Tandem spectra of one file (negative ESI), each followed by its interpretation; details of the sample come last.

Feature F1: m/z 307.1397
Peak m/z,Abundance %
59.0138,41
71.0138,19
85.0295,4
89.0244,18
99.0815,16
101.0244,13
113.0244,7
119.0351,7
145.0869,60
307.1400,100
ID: C13H23O8-; most likely C13H24O8 as [M-H]-. No structure assigned. Class: Fatty Acyls. Collision energy 27.5.
Peak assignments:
307.1400 C13H23O8- (precursor)
145.0869 C7H13O3- (C6H10O5 lost)
119.0351 C4H7O4- (C9H16O4 lost)
113.0244 C5H5O3- (C8H18O5 lost)
101.0244 C4H5O3-
99.0815 C6H11O-
89.0244 C3H5O3-
85.0295 C4H5O2-
71.0138 C3H3O2-
59.0138 C2H3O2-

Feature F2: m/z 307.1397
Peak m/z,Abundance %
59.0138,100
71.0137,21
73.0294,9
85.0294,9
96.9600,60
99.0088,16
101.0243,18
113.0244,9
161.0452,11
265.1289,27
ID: C13H23O8-; most likely C13H24O8 as [M-H]-. No structure assigned. Collision energy 27.5.
Peak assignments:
265.1289 C11H21O7- (C2H2O lost)
161.0452 C6H9O5- (C7H14O3 lost)
113.0244 C5H5O3- (C8H18O5 lost)
101.0243 C4H5O3-
99.0088 C4H3O3-
85.0294 C4H5O2-
73.0294 C3H5O2-
71.0137 C3H3O2-
59.0138 C2H3O2-

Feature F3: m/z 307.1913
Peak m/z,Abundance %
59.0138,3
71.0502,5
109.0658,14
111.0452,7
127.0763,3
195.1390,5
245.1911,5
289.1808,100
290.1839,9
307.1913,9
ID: C18H27O4-; most likely C18H28O4 as [M-H]-. No structure assigned. Collision energy 27.5.
Structure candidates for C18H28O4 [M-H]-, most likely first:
8-[2-oxo-5-[(E)-3-oxopent-1-enyl]cyclopentyl]octanoic acid, CCC(=O)C=CC1CCC(=O)C1CCCCCCCC(=O)O: 22%
other: 78%
Peak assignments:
307.1913 C18H27O4- (precursor)
289.1808 C18H25O3- (H2O lost)
245.1911 C17H25O- (CH2O3 lost)
195.1390 C12H19O2- (C6H8O2 lost)
111.0452 C6H7O2- (C12H20O2 lost)
109.0658 C7H9O- (C11H18O3 lost)
71.0502 C4H7O-

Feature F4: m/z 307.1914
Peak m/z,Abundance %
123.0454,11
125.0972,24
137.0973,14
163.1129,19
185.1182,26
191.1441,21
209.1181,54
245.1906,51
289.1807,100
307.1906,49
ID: C18H27O4-; most likely C18H28O4 as [M-H]-. No structure assigned. Collision energy 27.5.
Peak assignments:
307.1906 C18H27O4- (precursor)
289.1807 C18H25O3- (H2O lost)
245.1906 C17H25O- (CH2O3 lost)
209.1181 C12H17O3- (C6H10O lost)
191.1441 C13H19O- (C5H8O3 lost)
185.1182 C10H17O3- (C8H10O lost)
163.1129 C11H15O- (C7H12O3 lost)
137.0973 C9H13O- (C9H14O3 lost)
125.0972 C8H13O- (C10H14O3 lost)
123.0454 C7H7O2- (C11H20O2 lost)

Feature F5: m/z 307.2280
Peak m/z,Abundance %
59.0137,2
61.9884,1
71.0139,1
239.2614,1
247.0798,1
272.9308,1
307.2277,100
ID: Ion formula C19H31O3-; adduct and structure open. Collision energy 27.5.
Peak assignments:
307.2277 C19H31O3- (precursor)
71.0139 C3H3O2-
59.0137 C2H3O2-

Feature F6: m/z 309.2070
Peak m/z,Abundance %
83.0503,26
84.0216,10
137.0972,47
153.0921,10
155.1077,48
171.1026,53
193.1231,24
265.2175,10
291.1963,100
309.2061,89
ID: Ion formula C18H29O4-; adduct and structure open. Collision energy 27.5.
Peak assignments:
309.2061 C18H29O4- (precursor)
291.1963 C18H27O3- (H2O lost)
265.2175 C17H29O2- (CO2 lost)
193.1231 C12H17O2- (C6H12O2 lost)
171.1026 C9H15O3- (C9H14O lost)
155.1077 C9H15O2- (C9H14O2 lost)
153.0921 C9H13O2- (C9H16O2 lost)
137.0972 C9H13O- (C9H16O3 lost)
83.0503 C5H7O-

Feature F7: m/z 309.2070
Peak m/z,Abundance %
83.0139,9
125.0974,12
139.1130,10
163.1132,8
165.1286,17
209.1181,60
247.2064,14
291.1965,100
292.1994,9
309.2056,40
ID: Ion formula C18H29O4-; adduct and structure open. Collision energy 27.5.
Peak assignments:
309.2056 C18H29O4- (precursor)
291.1965 C18H27O3- (H2O lost)
247.2064 C17H27O- (CH2O3 lost)
209.1181 C12H17O3- (C6H12O lost)
165.1286 C11H17O- (C7H12O3 lost)
163.1132 C11H15O- (C7H14O3 lost)
139.1130 C9H15O- (C9H14O3 lost)
125.0974 C8H13O- (C10H16O3 lost)
83.0139 C4H3O2-

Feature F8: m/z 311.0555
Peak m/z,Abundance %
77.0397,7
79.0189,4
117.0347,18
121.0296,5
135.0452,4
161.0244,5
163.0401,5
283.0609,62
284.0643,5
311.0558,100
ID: C17H11O6-; most likely C17H12O6 as [M-H]-. No structure assigned. Collision energy 27.5.
Peak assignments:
311.0558 C17H11O6- (precursor)
283.0609 C16H11O5- (CO lost)
163.0401 C9H7O3- (C8H4O3 lost)
161.0244 C9H5O3- (C8H6O3 lost)
121.0296 C7H5O2- (C10H6O4 lost)
117.0347 C8H5O- (C9H6O5 lost)
79.0189 C5H3O-
77.0397 C6H5-

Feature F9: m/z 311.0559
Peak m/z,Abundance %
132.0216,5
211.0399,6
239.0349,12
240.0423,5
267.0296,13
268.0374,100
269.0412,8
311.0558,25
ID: C17H11O6-; most likely C17H12O6 as [M-H]-. No structure assigned. Collision energy 27.5.
Peak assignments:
311.0558 C17H11O6- (precursor)
268.0374 C15H8O5-•
211.0399 C13H7O3- (C4H4O3 lost)

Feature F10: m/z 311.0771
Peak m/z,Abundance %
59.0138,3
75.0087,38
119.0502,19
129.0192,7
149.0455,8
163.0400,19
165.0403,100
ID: C14H15O8-; most likely C14H16O8 as [M-H]-. No structure assigned. Class: Cinnamic acids and derivatives. Collision energy 27.5.
Peak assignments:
165.0403 C5H9O6- (C9H6O2 lost)
163.0400 C9H7O3- (C5H8O5 lost)
149.0455 C5H9O5- (C9H6O3 lost)
129.0192 C5H5O4- (C9H10O4 lost)
119.0502 C8H7O- (C6H8O7 lost)
75.0087 C2H3O3-

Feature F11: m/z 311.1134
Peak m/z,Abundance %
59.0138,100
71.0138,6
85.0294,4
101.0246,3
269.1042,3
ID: C15H19O7-; most likely C15H20O7 as [M-H]-. No structure assigned. Collision energy 27.5.
Structure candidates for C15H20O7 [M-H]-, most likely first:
CC(=O)OCC1OC(OCc2ccccc2)C(O)C(O)C1O: 20%
other: 80%
Peak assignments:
85.0294 C4H5O2-
71.0138 C3H3O2-
59.0138 C2H3O2-

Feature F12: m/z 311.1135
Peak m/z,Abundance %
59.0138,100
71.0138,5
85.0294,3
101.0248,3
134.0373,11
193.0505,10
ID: C15H19O7-; most likely C15H20O7 as [M-H]-. No structure assigned. Collision energy 27.5.
Structure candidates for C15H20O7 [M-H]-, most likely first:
CC(=O)OCC1OC(OCc2ccccc2)C(O)C(O)C1O: 20%
other: 80%
Peak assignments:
193.0505 C10H9O4- (C5H10O3 lost)
134.0373 C8H6O2-•
71.0138 C3H3O2-
59.0138 C2H3O2-

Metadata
Species named by the depositors: Erythrina variegata
Acquired on: Q Exactive
Data set: Reference metabolome of Erythrina variegata, several tissues, redundant spectra removed
